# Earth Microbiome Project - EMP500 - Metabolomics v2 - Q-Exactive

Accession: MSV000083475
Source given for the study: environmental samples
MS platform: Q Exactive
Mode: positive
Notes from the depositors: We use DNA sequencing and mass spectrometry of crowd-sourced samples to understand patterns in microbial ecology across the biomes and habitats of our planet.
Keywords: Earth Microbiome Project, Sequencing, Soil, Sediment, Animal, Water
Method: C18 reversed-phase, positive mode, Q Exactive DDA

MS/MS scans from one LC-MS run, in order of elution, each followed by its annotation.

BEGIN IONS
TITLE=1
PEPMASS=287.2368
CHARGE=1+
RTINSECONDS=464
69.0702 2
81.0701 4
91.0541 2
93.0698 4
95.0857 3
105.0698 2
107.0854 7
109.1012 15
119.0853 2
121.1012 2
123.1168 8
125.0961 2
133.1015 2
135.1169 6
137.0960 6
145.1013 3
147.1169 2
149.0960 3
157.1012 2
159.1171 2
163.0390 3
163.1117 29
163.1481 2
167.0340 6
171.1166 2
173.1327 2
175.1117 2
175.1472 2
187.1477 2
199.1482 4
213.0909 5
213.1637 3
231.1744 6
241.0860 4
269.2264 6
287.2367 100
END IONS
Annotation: Likely formula C20H30O ([M+H]+, ion C20H31O+). Likely class: Prenol lipids.
Fragment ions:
m/z 287.2367 C20H31O+ precursor
m/z 269.2264 C20H29+ loss of H2O
m/z 231.1744 C16H23O+ loss of C4H8
m/z 213.1637 C16H21+ loss of C4H10O
m/z 199.1482 C15H19+ loss of C5H12O
m/z 187.1477 C14H19+
m/z 175.1472 C13H19+
m/z 175.1117 C12H15O+
m/z 173.1327 C13H17+
m/z 171.1166 C13H15+
m/z 163.1481 C12H19+
m/z 163.1117 C11H15O+
m/z 159.1171 C12H15+
m/z 157.1012 C12H13+
m/z 149.0960 C10H13O+
m/z 147.1169 C11H15+
m/z 145.1013 C11H13+
m/z 137.0960 C9H13O+
m/z 135.1169 C10H15+
m/z 133.1015 C10H13+
m/z 125.0961 C8H13O+
m/z 123.1168 C9H15+
m/z 119.0853 C9H11+
m/z 109.1012 C8H13+
m/z 107.0854 C8H11+
m/z 105.0698 C8H9+
m/z 95.0857 C7H11+
m/z 93.0698 C7H9+
m/z 91.0541 C7H7+
m/z 81.0701 C6H9+
m/z 69.0702 C5H9+

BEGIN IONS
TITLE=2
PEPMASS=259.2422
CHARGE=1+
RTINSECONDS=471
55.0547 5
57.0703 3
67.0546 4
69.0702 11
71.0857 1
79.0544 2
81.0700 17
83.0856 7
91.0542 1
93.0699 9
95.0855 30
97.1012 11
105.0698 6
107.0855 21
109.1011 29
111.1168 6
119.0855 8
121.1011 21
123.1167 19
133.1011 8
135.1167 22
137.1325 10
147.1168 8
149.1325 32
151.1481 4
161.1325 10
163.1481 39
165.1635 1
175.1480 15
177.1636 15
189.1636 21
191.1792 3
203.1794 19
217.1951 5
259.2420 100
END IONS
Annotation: Composition C19H31+; not identified further.
Fragment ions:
m/z 259.2420 C19H31+ precursor
m/z 217.1951 C16H25+ loss of C3H6
m/z 203.1794 C15H23+ loss of C4H8
m/z 191.1792 C14H23+ loss of C5H8
m/z 189.1636 C14H21+ loss of C5H10
m/z 177.1636 C13H21+ loss of C6H10
m/z 175.1480 C13H19+ loss of C6H12
m/z 163.1481 C12H19+ loss of C7H12
m/z 161.1325 C12H17+ loss of C7H14
m/z 151.1481 C11H19+
m/z 149.1325 C11H17+
m/z 147.1168 C11H15+
m/z 137.1325 C10H17+
m/z 135.1167 C10H15+
m/z 133.1011 C10H13+
m/z 123.1167 C9H15+
m/z 119.0855 C9H11+
m/z 111.1168 C8H15+
m/z 109.1011 C8H13+
m/z 107.0855 C8H11+
m/z 105.0698 C8H9+
m/z 97.1012 C7H13+
m/z 95.0855 C7H11+
m/z 93.0699 C7H9+
m/z 83.0856 C6H11+
m/z 81.0700 C6H9+
m/z 79.0544 C6H7+
m/z 69.0702 C5H9+
m/z 67.0546 C5H7+
m/z 57.0703 C4H9+
m/z 55.0547 C4H7+

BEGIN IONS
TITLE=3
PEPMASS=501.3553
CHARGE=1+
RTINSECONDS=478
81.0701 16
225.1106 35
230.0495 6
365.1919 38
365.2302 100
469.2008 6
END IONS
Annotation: Unknown.

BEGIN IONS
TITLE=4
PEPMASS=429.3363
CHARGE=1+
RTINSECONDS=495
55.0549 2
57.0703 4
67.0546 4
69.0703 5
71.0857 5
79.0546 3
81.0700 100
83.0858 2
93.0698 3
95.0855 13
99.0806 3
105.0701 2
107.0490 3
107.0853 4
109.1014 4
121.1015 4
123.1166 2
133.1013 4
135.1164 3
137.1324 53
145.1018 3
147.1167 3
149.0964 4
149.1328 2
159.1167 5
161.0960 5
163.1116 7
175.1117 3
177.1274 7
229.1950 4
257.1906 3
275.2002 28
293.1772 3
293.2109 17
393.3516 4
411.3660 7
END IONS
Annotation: Composition C28H45O3+; not identified further.
Fragment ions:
m/z 293.2109 C18H29O3+
m/z 275.2002 C18H27O2+
m/z 229.1950 C17H25+
m/z 177.1274 C12H17O+
m/z 163.1116 C11H15O+
m/z 161.0960 C11H13O+
m/z 159.1167 C12H15+
m/z 137.1324 C10H17+
m/z 133.1013 C10H13+
m/z 109.1014 C8H13+
m/z 107.0853 C8H11+
m/z 95.0855 C7H11+
m/z 81.0700 C6H9+
m/z 71.0857 C5H11+
m/z 69.0703 C5H9+
m/z 67.0546 C5H7+
m/z 57.0703 C4H9+

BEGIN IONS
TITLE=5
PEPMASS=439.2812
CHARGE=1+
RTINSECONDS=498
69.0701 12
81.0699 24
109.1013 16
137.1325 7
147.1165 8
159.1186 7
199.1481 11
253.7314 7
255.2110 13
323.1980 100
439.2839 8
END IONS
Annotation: Likely formula C26H40O4 ([M+Na]+, ion C26H40NaO4+).
Fragment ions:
m/z 439.2839 C26H40NaO4+ precursor
m/z 323.1980 C20H28NaO2+
m/z 255.2110 C19H27+
m/z 199.1481 C15H19+
m/z 147.1165 C11H15+
m/z 137.1325 C10H17+
m/z 109.1013 C8H13+
m/z 81.0699 C6H9+
m/z 69.0701 C5H9+
Ranked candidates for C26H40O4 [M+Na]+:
CCC(C)(C)C(=O)OC1CC(C)C=C2C=CC(C)C(CCC3CC(C)CC(=O)O3)C21 9%
CCCCCC(=O)OC1CC=C(C)CC2OC3C4C(CC=C(C)C24)C(C)COC13C (in silico) 7%
C=C1CC2OC(C3C(C(C)C)CCC(=C)C23)C(C)(OC(=O)CCCCC)CCC1=O (in silico) 5%
CCCCCC(=O)OC1CC(C=O)=CCC2C3(C)CCCC(C)(C)C3CCC12C=O (in silico) 3%
something else 76%

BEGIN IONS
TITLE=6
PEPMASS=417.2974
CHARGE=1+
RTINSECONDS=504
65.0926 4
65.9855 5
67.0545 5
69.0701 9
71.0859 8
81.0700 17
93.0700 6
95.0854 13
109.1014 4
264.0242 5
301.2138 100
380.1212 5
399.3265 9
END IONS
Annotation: Likely formula C24H42O4 ([M+Na]+, ion C24H42NaO4+).
Fragment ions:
m/z 301.2138 C18H30NaO2+
m/z 109.1014 C8H13+
m/z 95.0854 C7H11+
m/z 93.0700 C7H9+
m/z 81.0700 C6H9+
m/z 71.0859 C5H11+
m/z 69.0701 C5H9+
m/z 67.0545 C5H7+
Ranked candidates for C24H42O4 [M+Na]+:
8-hexanoyloxyoctadeca-9,12-dienoic acid, CCCCCC=CCC=CC(CCCCCCC(=O)O)OC(=O)CCCCC 36%
something else 64%

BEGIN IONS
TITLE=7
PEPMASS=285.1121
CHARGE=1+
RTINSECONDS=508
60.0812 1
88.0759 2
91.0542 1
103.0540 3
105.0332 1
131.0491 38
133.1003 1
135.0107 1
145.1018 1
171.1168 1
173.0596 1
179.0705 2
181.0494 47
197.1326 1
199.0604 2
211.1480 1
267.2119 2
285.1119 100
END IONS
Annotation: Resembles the [M+H]+ spectrum of Pinocembrin (O=C1CC(c2ccccc2)Oc2cc(O)cc(O)c21, m/z 257.0808); the precursor differs by +C2H4. Likely C17H16O4, observed as [M+H]+. The link is tentative.
Fragment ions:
m/z 285.1119 C17H17O4+ precursor
m/z 181.0494 C9H9O4+
m/z 179.0705 C10H11O3+
m/z 173.0596 C11H9O2+
m/z 131.0491 C9H7O+
m/z 103.0540 C8H7+
m/z 91.0542 C7H7+

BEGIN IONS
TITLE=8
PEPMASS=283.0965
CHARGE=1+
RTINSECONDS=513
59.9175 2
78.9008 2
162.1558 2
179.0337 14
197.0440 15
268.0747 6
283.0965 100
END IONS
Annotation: No confident match or formula.

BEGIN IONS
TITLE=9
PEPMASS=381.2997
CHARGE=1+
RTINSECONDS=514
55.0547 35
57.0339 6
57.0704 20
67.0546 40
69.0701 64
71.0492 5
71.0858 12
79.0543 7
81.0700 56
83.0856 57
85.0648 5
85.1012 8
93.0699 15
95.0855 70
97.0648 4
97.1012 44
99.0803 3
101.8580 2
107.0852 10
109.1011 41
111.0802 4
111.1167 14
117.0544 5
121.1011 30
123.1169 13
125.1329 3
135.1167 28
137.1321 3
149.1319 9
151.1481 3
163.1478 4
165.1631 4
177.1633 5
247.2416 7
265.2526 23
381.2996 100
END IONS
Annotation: Composition C23H41O4+; not identified further. Likely class: Glycerolipids.
Fragment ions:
m/z 381.2996 C23H41O4+ precursor
m/z 265.2526 C18H33O+
m/z 247.2416 C18H31+
m/z 177.1633 C13H21+
m/z 165.1631 C12H21+
m/z 163.1478 C12H19+
m/z 151.1481 C11H19+
m/z 149.1319 C11H17+
m/z 137.1321 C10H17+
m/z 135.1167 C10H15+
m/z 123.1169 C9H15+
m/z 117.0544 C5H9O3+
m/z 111.1167 C8H15+
m/z 111.0802 C7H11O+
m/z 109.1011 C8H13+
m/z 107.0852 C8H11+
m/z 99.0803 C6H11O+
m/z 97.1012 C7H13+
m/z 97.0648 C6H9O+
m/z 95.0855 C7H11+
m/z 93.0699 C7H9+
m/z 85.1012 C6H13+
m/z 85.0648 C5H9O+
m/z 83.0856 C6H11+
m/z 81.0700 C6H9+
m/z 79.0543 C6H7+
m/z 71.0858 C5H11+
m/z 71.0492 C4H7O+
m/z 69.0701 C5H9+
m/z 67.0546 C5H7+
m/z 57.0704 C4H9+
m/z 57.0339 C3H5O+
m/z 55.0547 C4H7+
